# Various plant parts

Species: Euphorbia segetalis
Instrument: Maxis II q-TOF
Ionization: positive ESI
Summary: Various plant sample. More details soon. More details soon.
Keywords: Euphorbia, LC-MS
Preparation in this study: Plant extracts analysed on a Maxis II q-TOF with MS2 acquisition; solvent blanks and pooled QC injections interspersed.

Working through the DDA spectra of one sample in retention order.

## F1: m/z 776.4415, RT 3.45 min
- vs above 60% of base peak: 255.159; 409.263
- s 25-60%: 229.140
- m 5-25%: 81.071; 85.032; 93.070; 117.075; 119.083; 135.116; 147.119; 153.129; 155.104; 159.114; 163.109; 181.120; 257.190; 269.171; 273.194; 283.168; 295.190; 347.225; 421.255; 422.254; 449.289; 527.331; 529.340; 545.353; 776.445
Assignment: Unknown.

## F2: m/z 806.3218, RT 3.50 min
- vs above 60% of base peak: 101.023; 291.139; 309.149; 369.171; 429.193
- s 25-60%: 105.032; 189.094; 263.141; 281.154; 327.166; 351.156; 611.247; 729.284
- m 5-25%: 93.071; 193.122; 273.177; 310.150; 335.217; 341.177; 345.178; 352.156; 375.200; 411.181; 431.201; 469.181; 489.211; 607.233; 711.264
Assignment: Composition C39H52NO17+; not identified further. Confidence 1.00.
Annotated peaks: m/z 729.284 C33H47NO17+•; m/z 711.264 C37H43O14+ (C2H9NO3 lost); m/z 611.247 C33H39O11+ (C6H13NO6 lost); m/z 489.211 C26H33O9+; m/z 431.201 C31H27O2+; m/z 429.193 C27H27NO4+•; m/z 411.181 C24H27O6+; m/z 375.200 C18H31O8+; m/z 369.171 C25H23NO2+•; m/z 345.178 C16H27NO7+•; m/z 341.177 C24H23NO+•; m/z 327.166 C13H27O9+; m/z 309.149 C20H21O3+; m/z 291.139 C20H19O2+; m/z 281.154 C19H21O2+; m/z 193.122 C12H17O2+; m/z 105.032 C7H5O+; m/z 101.023 C4H5O3+

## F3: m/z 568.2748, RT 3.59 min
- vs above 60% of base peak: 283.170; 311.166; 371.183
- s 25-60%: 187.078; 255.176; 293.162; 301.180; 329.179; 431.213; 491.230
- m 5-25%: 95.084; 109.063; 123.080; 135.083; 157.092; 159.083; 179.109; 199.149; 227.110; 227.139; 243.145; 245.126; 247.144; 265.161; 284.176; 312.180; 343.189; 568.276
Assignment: Composition C28H42NO11+; not identified further. Confidence 0.99.
Annotated peaks: m/z 568.276 precursor; m/z 431.213 C20H33NO9+•; m/z 371.183 C22H27O5+ (C6H15NO6 lost); m/z 343.189 C21H27O4+; m/z 329.179 C13H29O9+; m/z 312.180 C16H26NO5+; m/z 311.166 C23H21N+•; m/z 301.180 C19H25O3+; m/z 293.162 C16H23NO4+•; m/z 283.170 C19H23O2+; m/z 123.080 C8H11O+

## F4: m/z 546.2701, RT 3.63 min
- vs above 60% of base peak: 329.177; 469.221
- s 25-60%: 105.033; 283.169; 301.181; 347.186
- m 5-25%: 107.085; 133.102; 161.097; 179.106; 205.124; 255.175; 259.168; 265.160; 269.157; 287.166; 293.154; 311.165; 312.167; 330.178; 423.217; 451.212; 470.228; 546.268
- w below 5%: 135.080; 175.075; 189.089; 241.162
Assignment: Likely formula C29H36O9 ([M+NH4]+, ion C29H40NO9+). Confidence 0.99.
Annotated peaks: m/z 546.268 precursor; m/z 470.228 C27H34O7+•; m/z 469.221 C27H33O7+ (C2H7NO2 lost); m/z 451.212 C27H31O6+ (C2H9NO3 lost); m/z 423.217 C26H31O5+ (C3H9NO4 lost); m/z 347.186 C20H27O5+ (C9H13NO4 lost); m/z 311.165 C20H23O3+; m/z 301.181 C19H25O3+; m/z 293.154 C20H21O2+; m/z 283.169 C19H23O2+; m/z 259.168 C17H23O2+; m/z 255.175 C18H23O+; m/z 179.106 C11H15O2+; m/z 175.075 C11H11O2+; m/z 135.080 C9H11O+; m/z 107.085 C8H11+; m/z 105.033 C7H5O+

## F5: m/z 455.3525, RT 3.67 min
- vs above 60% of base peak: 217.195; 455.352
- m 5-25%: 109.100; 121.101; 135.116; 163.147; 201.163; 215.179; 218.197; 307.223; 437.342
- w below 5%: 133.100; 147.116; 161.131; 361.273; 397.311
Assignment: Composition C30H47O3+; not identified further. Confidence 1.00.
Annotated peaks: m/z 455.352 precursor; m/z 437.342 C30H45O2+ (H2O lost); m/z 361.273 C23H37O3+ (C7H10 lost); m/z 217.195 C16H25+; m/z 215.179 C16H23+; m/z 201.163 C15H21+; m/z 147.116 C11H15+; m/z 135.116 C10H15+; m/z 109.100 C8H13+

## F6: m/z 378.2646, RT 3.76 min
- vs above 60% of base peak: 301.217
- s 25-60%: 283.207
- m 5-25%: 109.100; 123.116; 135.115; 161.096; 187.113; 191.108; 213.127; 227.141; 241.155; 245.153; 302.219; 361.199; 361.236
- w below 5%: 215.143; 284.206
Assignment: Likely formula C22H32O4 ([M+NH4]+, ion C22H36NO4+). Confidence 0.95.
Annotated peaks: m/z 361.236 C22H33O4+ (NH3 lost); m/z 301.217 C20H29O2+ (C2H7NO2 lost); m/z 245.153 C16H21O2+ (C6H15NO2 lost); m/z 215.143 C15H19O+ (C7H17NO3 lost); m/z 161.096 C11H13O+; m/z 123.116 C9H15+; m/z 109.100 C8H13+

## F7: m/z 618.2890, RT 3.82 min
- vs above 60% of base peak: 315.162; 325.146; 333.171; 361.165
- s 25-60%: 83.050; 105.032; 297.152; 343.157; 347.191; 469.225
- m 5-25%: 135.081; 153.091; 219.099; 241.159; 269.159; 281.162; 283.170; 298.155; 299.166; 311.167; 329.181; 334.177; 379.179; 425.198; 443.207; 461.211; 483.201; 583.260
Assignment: Composition C32H44NO11+; not identified further. Confidence 1.00.
Annotated peaks: m/z 483.201 C27H31O8+ (C5H13NO3 lost); m/z 469.225 C30H31NO4+•; m/z 443.207 C25H31O7+ (C7H13NO4 lost); m/z 379.179 C23H25NO4+•; m/z 361.165 C20H25O6+; m/z 333.171 C22H23NO2+•; m/z 329.181 C13H29O9+; m/z 325.146 C23H19NO+•; m/z 315.162 C22H21NO+•; m/z 311.167 C23H21N+•; m/z 299.166 C22H21N+•; m/z 297.152 C22H19N+•; m/z 283.170 C19H23O2+; m/z 281.162 C15H23NO4+•; m/z 269.159 C11H25O7+; m/z 241.159 C17H21O+; m/z 153.091 C9H13O2+

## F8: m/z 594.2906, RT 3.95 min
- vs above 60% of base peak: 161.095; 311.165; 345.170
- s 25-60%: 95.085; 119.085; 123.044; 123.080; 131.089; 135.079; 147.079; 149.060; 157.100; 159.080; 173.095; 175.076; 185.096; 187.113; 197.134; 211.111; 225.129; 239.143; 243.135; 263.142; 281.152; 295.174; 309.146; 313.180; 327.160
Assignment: Composition C30H44NO11+; not identified further. Confidence 0.97.
Annotated peaks: m/z 345.170 C20H25O5+; m/z 313.180 C20H25O3+; m/z 311.165 C23H21N+•; m/z 295.174 C13H27O7+; m/z 281.152 C19H21O2+; m/z 263.142 C19H19O+; m/z 239.143 C17H19O+; m/z 211.111 C15H15O+; m/z 185.096 C13H13O+; m/z 175.076 C11H11O2+; m/z 161.095 C11H13O+; m/z 159.080 C11H11O+; m/z 157.100 C12H13+; m/z 149.060 C9H9O2+; m/z 135.079 C9H11O+; m/z 123.080 C8H11O+; m/z 123.044 C7H7O2+; m/z 119.085 C9H11+; m/z 95.085 C7H11+

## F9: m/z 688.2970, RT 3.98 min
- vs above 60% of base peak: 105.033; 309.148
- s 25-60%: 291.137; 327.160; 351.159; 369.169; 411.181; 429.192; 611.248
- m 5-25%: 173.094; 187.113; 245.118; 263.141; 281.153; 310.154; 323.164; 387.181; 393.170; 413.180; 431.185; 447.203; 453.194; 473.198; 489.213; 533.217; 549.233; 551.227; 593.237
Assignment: Composition C35H46NO13+; not identified further. Confidence 1.00.
Annotated peaks: m/z 611.248 C33H39O11+ (C2H7NO2 lost); m/z 593.237 C33H37O10+ (C2H9NO3 lost); m/z 551.227 C31H35O9+ (C4H11NO4 lost); m/z 549.233 C28H37O11+ (C7H9NO2 lost); m/z 453.194 C19H33O12+; m/z 447.203 C27H29NO5+•; m/z 431.185 C27H27O5+; m/z 413.180 C20H29O9+; m/z 393.170 C24H25O5+; m/z 387.181 C25H25NO3+•; m/z 369.169 C22H25O5+; m/z 351.159 C22H23O4+; m/z 327.160 C20H23O4+; m/z 323.164 C21H23O3+; m/z 309.148 C20H21O3+; m/z 291.137 C20H19O2+; m/z 281.153 C19H21O2+; m/z 245.118 C18H15N+•; m/z 105.033 C7H5O+

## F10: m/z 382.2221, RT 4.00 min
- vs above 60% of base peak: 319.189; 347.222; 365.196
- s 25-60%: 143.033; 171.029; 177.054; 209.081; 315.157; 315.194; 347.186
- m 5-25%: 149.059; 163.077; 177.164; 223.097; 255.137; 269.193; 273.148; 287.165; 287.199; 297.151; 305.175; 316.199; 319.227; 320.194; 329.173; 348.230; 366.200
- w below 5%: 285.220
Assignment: Likely formula C20H28O6 ([M+NH4]+, ion C20H32NO6+). Confidence 0.92.
Annotated peaks: m/z 365.196 C20H29O6+ (NH3 lost); m/z 347.186 C20H27O5+ (H2O + NH3 lost); m/z 329.173 C20H25O4+ (2 H2O + NH3 lost); m/z 319.189 C19H27O4+ (CH5NO2 lost); m/z 315.157 C19H23O4+ (CH9NO2 lost); m/z 305.175 C18H25O4+ (C2H7NO2 lost); m/z 287.199 C19H27O2+ (CH5NO4 lost); m/z 287.165 C18H23O3+ (C2H9NO3 lost); m/z 273.148 C17H21O3+ (C3H11NO3 lost); m/z 255.137 C17H19O2+ (C3H13NO4 lost); m/z 209.081 C11H13O4+ (C9H19NO2 lost); m/z 177.164 C13H21+; m/z 177.054 C10H9O3+; m/z 171.029 C7H7O5+; m/z 149.059 C9H9O2+; m/z 143.033 C6H7O4+

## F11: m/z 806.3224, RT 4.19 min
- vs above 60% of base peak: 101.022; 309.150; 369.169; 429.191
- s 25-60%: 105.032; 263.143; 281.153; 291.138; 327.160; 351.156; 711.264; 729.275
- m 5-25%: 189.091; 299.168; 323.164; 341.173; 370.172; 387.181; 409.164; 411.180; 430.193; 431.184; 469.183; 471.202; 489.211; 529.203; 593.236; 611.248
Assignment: Composition C39H52NO17+; not identified further. Confidence 1.00.
Annotated peaks: m/z 729.275 C37H45O15+ (C2H7NO2 lost); m/z 711.264 C37H43O14+ (C2H9NO3 lost); m/z 611.248 C33H39O11+ (C6H13NO6 lost); m/z 593.236 C33H37O10+; m/z 529.203 C28H33O10+; m/z 489.211 C26H33O9+; m/z 469.183 C26H29O8+; m/z 431.184 C27H27O5+; m/z 429.191 C24H29O7+; m/z 411.180 C24H27O6+; m/z 409.164 C24H25O6+; m/z 387.181 C22H27O6+; m/z 369.169 C22H25O5+; m/z 341.173 C21H25O4+; m/z 327.160 C23H21NO+•; m/z 323.164 C21H23O3+; m/z 309.150 C23H19N+•; m/z 291.138 C20H19O2+; m/z 281.153 C19H21O2+; m/z 263.143 C19H19O+; m/z 189.091 C12H13O2+; m/z 101.022 C4H5O3+

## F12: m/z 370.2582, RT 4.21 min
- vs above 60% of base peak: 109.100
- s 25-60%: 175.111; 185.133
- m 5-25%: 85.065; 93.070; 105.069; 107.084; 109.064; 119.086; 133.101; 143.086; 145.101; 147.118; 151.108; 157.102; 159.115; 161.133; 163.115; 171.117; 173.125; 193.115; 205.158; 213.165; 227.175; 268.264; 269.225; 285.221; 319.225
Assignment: Composition C20H36NO5+; not identified further. Confidence 0.97.
Annotated peaks: m/z 268.264 C17H34NO+ (C3H2O4 lost); m/z 205.158 C14H21O+ (C6H15NO4 lost); m/z 185.133 C14H17+ (C6H19NO5 lost); m/z 175.111 C12H15O+ (C8H21NO4 lost); m/z 171.117 C13H15+ (C7H21NO5 lost); m/z 161.133 C12H17+; m/z 145.101 C11H13+; m/z 119.086 C9H11+; m/z 109.100 C8H13+; m/z 109.064 C7H9O+; m/z 105.069 C8H9+; m/z 93.070 C7H9+; m/z 85.065 C5H9O+

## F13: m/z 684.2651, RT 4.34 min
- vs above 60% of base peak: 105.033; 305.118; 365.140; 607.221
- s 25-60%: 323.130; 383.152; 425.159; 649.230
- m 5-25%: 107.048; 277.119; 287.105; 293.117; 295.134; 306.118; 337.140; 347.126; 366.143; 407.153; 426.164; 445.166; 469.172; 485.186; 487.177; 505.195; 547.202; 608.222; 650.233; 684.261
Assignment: Composition C35H42NO13+; not identified further. Confidence 0.98.
Annotated peaks: m/z 684.261 precursor; m/z 547.202 C27H33NO11+•; m/z 487.177 C32H25NO4+•; m/z 485.186 C22H31NO11+•; m/z 445.166 C27H25O6+; m/z 425.159 C24H25O7+; m/z 407.153 C17H27O11+; m/z 383.152 C15H27O11+; m/z 365.140 C25H19NO2+•; m/z 347.126 C22H19O4+; m/z 323.130 C23H17NO+•; m/z 306.118 C12H20NO8+; m/z 305.118 C23H15N+•; m/z 295.134 C22H17N+•; m/z 293.117 C19H17O3+; m/z 287.105 C20H15O2+; m/z 107.048 C7H7O+; m/z 105.033 C7H5O+

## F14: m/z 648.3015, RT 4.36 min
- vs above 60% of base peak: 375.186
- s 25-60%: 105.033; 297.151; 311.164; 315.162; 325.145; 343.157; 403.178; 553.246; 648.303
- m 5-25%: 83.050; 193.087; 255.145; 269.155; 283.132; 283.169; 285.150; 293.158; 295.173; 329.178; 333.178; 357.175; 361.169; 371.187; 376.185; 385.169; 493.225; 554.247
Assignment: Composition C33H46NO12+; not identified further. Confidence 0.99.
Annotated peaks: m/z 648.303 precursor; m/z 493.225 C22H37O12+ (C11H9N lost); m/z 403.178 C15H31O12+; m/z 385.169 C15H29O11+; m/z 375.186 C14H31O11+; m/z 361.169 C13H29O11+; m/z 357.175 C14H29O10+; m/z 343.157 C13H27O10+; m/z 329.178 C23H23NO+•; m/z 325.145 C23H19NO+•; m/z 315.162 C22H21NO+•; m/z 311.164 C20H23O3+; m/z 297.151 C22H19N+•; m/z 293.158 C13H25O7+; m/z 283.169 C19H23O2+; m/z 283.132 C18H19O3+; m/z 255.145 C13H21NO4+•; m/z 105.033 C7H5O+

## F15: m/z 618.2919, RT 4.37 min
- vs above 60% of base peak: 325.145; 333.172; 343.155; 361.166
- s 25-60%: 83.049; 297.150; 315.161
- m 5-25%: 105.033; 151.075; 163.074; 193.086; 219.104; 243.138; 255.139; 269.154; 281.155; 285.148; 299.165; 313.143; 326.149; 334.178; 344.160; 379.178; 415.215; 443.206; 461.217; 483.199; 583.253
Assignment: Composition C32H44NO11+; not identified further. Confidence 1.00.
Annotated peaks: m/z 583.253 C32H39O10+ (H2O + NH3 lost); m/z 483.199 C27H31O8+ (C5H13NO3 lost); m/z 461.217 C25H33O8+ (C7H11NO3 lost); m/z 443.206 C25H31O7+ (C7H13NO4 lost); m/z 415.215 C17H35O11+; m/z 361.166 C23H23NO3+•; m/z 333.172 C22H23NO2+•; m/z 325.145 C23H19NO+•; m/z 315.161 C22H21NO+•; m/z 313.143 C19H21O4+; m/z 299.165 C22H21N+•; m/z 297.150 C22H19N+•; m/z 285.148 C18H21O3+; m/z 243.138 C16H19O2+; m/z 219.104 C16H13N+•; m/z 193.086 C11H13O3+; m/z 163.074 C10H11O2+; m/z 151.075 C9H11O2+; m/z 105.033 C7H5O+; m/z 83.049 C5H7O+

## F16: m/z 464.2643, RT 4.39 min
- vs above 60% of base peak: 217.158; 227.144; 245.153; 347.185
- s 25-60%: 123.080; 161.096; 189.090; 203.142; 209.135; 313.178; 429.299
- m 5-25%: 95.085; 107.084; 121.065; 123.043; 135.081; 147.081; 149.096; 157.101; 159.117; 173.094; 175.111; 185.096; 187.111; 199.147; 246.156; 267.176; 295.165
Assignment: Likely formula C25H34O7 ([M+NH4]+, ion C25H38NO7+). Confidence 0.95.
Annotated peaks: m/z 347.185 C20H27O5+ (C5H11NO2 lost); m/z 313.178 C20H25O3+ (C5H13NO4 lost); m/z 245.153 C16H21O2+; m/z 217.158 C15H21O+; m/z 203.142 C14H19O+; m/z 199.147 C15H19+; m/z 189.090 C12H13O2+; m/z 187.111 C13H15O+; m/z 185.096 C13H13O+; m/z 175.111 C12H15O+; m/z 161.096 C11H13O+; m/z 159.117 C12H15+; m/z 157.101 C12H13+; m/z 149.096 C10H13O+; m/z 135.081 C9H11O+; m/z 123.080 C8H11O+; m/z 123.043 C7H7O2+; m/z 121.065 C8H9O+; m/z 95.085 C7H11+

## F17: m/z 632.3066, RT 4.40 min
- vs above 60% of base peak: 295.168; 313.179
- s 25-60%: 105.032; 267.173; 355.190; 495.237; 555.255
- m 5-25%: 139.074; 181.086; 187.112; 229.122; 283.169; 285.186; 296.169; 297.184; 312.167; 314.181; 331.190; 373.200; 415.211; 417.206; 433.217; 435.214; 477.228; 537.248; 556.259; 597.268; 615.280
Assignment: Likely formula C33H42O11 ([M+NH4]+, ion C33H46NO11+). Confidence 0.97.
Annotated peaks: m/z 615.280 C33H43O11+ (NH3 lost); m/z 597.268 C33H41O10+ (H2O + NH3 lost); m/z 555.255 C31H39O9+ (C2H7NO2 lost); m/z 537.248 C31H37O8+ (C2H9NO3 lost); m/z 495.237 C29H35O7+ (C4H11NO4 lost); m/z 435.214 C27H31O5+ (C6H15NO6 lost); m/z 415.211 C24H31O6+; m/z 373.200 C22H29O5+; m/z 355.190 C22H27O4+; m/z 331.190 C20H27O4+; m/z 313.179 C20H25O3+; m/z 297.184 C20H25O2+; m/z 295.168 C20H23O2+; m/z 283.169 C19H23O2+; m/z 267.173 C19H23O+; m/z 229.122 C15H17O2+; m/z 187.112 C13H15O+; m/z 181.086 C10H13O3+; m/z 105.032 C7H5O+

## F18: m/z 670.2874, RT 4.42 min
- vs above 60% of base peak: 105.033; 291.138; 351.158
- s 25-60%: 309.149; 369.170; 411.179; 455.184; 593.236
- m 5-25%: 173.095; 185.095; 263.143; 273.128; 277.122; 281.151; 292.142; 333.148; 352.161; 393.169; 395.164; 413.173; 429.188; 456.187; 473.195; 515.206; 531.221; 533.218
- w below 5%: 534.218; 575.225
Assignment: Composition C35H44NO12+; not identified further. Confidence 0.98.
Annotated peaks: m/z 593.236 C33H37O10+ (C2H7NO2 lost); m/z 575.225 C33H35O9+ (C2H9NO3 lost); m/z 531.221 C28H35O10+ (C7H9NO2 lost); m/z 473.195 C29H29O6+ (C6H15NO6 lost); m/z 429.188 C24H29O7+; m/z 413.173 C27H25O4+; m/z 411.179 C24H27O6+; m/z 393.169 C24H25O5+; m/z 369.170 C22H25O5+; m/z 351.158 C22H23O4+; m/z 333.148 C22H21O3+; m/z 309.149 C20H21O3+; m/z 291.138 C20H19O2+; m/z 277.122 C19H17O2+; m/z 263.143 C19H19O+; m/z 185.095 C13H13O+; m/z 173.095 C12H13O+; m/z 105.033 C7H5O+

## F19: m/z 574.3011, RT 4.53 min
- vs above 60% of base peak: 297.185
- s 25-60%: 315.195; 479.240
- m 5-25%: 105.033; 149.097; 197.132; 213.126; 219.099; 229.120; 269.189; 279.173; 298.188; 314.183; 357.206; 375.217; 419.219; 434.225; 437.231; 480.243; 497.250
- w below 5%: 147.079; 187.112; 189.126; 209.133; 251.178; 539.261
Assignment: Likely formula C31H40O9 ([M+NH4]+, ion C31H44NO9+). Confidence 0.98.
Annotated peaks: m/z 539.261 C31H39O8+ (H2O + NH3 lost); m/z 497.250 C29H37O7+ (C2H7NO2 lost); m/z 479.240 C29H35O6+ (C2H9NO3 lost); m/z 437.231 C27H33O5+ (C4H11NO4 lost); m/z 375.217 C22H31O5+ (C9H13NO4 lost); m/z 357.206 C22H29O4+; m/z 315.195 C20H27O3+; m/z 297.185 C20H25O2+; m/z 279.173 C20H23O+; m/z 269.189 C19H25O+; m/z 251.178 C19H23+; m/z 209.133 C16H17+; m/z 197.132 C15H17+; m/z 189.126 C13H17O+; m/z 187.112 C13H15O+; m/z 105.033 C7H5O+

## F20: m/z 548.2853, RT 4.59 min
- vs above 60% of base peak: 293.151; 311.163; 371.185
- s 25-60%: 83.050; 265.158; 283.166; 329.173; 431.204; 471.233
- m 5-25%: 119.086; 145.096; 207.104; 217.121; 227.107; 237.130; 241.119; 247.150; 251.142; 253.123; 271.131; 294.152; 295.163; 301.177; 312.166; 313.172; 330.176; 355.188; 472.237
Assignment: Likely formula C29H38O9 ([M+NH4]+, ion C29H42NO9+). Confidence 0.95.
Chance of each structure for C29H38O9 [M+NH4]+: CC=C(C)C(=O)OC1C(OC(C)=O)C(C)=CC23OC2(CC(C)C3=O)C(=O)C(C)C(OC(C)=O)C2C1C2(C)C 13%; none of these 87%
Annotated peaks: m/z 431.204 C24H31O7+ (C5H11NO2 lost); m/z 371.185 C22H27O5+ (C7H15NO4 lost); m/z 355.188 C22H27O4+ (C7H15NO5 lost); m/z 329.173 C20H25O4+; m/z 311.163 C20H23O3+; m/z 271.131 C17H19O3+; m/z 265.158 C19H21O+; m/z 251.142 C18H19O+; m/z 227.107 C15H15O2+

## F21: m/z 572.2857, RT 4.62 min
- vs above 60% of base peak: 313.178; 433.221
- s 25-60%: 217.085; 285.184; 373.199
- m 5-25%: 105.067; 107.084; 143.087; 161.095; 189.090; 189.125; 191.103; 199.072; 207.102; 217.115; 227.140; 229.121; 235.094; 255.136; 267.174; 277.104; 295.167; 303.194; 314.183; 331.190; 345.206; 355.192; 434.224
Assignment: Likely formula C31H38O9 ([M+NH4]+, ion C31H42NO9+). Confidence 0.98.
Annotated peaks: m/z 433.221 C24H33O7+ (C7H9NO2 lost); m/z 373.199 C22H29O5+ (C9H13NO4 lost); m/z 345.206 C21H29O4+; m/z 331.190 C20H27O4+; m/z 313.178 C20H25O3+; m/z 303.194 C19H27O3+; m/z 295.167 C20H23O2+; m/z 285.184 C19H25O2+; m/z 267.174 C19H23O+; m/z 229.121 C15H17O2+; m/z 217.085 C13H13O3+; m/z 207.102 C12H15O3+; m/z 189.090 C12H13O2+; m/z 161.095 C11H13O+

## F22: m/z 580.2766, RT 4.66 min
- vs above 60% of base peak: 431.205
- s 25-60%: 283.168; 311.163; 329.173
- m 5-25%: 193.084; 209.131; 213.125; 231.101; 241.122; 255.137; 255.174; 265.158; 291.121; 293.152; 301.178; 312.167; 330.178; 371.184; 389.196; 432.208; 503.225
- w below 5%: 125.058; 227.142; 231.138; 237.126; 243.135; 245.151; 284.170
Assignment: Likely formula C29H38O11 ([M+NH4]+, ion C29H42NO11+). Confidence 0.99.
Annotated peaks: m/z 503.225 C27H35O9+ (C2H7NO2 lost); m/z 431.205 C24H31O7+ (C5H11NO4 lost); m/z 389.196 C22H29O6+ (C7H13NO5 lost); m/z 371.184 C22H27O5+; m/z 329.173 C20H25O4+; m/z 311.163 C20H23O3+; m/z 301.178 C19H25O3+; m/z 293.152 C20H21O2+; m/z 291.121 C16H19O5+; m/z 283.168 C19H23O2+; m/z 265.158 C19H21O+; m/z 255.174 C18H23O+; m/z 255.137 C17H19O2+; m/z 241.122 C16H17O2+; m/z 237.126 C17H17O+; m/z 231.138 C15H19O2+; m/z 231.101 C14H15O3+; m/z 227.142 C16H19O+
